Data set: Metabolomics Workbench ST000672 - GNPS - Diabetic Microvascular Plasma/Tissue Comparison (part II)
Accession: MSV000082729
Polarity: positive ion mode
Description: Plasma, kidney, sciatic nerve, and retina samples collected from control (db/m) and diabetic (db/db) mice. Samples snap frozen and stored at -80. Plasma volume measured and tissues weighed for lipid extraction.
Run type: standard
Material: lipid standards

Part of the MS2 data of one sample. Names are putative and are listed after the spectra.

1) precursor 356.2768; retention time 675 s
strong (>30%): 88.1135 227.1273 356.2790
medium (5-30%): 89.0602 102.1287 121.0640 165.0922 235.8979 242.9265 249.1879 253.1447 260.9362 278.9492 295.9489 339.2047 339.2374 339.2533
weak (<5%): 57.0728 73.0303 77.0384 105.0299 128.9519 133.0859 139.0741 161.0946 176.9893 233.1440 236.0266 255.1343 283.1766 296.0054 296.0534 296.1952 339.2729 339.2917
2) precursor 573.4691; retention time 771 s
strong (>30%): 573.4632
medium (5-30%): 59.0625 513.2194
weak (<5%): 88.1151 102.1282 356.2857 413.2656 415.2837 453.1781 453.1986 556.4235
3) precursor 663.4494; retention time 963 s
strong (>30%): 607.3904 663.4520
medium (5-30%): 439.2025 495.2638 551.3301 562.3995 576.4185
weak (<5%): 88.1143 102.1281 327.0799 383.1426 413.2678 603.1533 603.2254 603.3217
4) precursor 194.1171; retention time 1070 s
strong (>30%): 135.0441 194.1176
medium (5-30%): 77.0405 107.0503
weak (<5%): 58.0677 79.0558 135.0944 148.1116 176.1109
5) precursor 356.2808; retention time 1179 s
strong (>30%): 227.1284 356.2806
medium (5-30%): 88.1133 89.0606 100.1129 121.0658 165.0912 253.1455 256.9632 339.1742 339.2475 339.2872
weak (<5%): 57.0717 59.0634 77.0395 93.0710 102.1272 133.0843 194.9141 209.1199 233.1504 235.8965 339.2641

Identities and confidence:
1 (356.2768): Ion formula C20H38NO4+; adduct and structure open.
Peak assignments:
  121.0640 C8H9O+
  161.0946 C11H13O+
  165.0922 C10H13O2+
  227.1273 C12H19O4+
  339.2533 C20H35O4+ loss of NH3
  356.2790 precursor
2 (573.4691): Unknown.
3 (663.4494): Best ion formula, uncertain: C42H64O4P+. This ion alone may not settle the call.
Peak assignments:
  383.1426 C22H24O4P+
  439.2025 C26H32O4P+
  495.2638 C30H40O4P+
  551.3301 C34H48O4P+
  607.3904 C38H56O4P+ loss of C4H8
  663.4520 precursor
4 (194.1171): Ion formula C11H16NO2+; adduct and structure open.
Peak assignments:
  107.0503 C7H7O+ loss of C4H9NO
  135.0441 C8H7O2+ loss of C3H9N
  194.1176 precursor
5 (356.2808): Ion formula C20H38NO4+; adduct and structure open.
Peak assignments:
  121.0658 C8H9O+
  165.0912 C10H13O2+
  227.1284 C12H19O4+
  356.2806 precursor
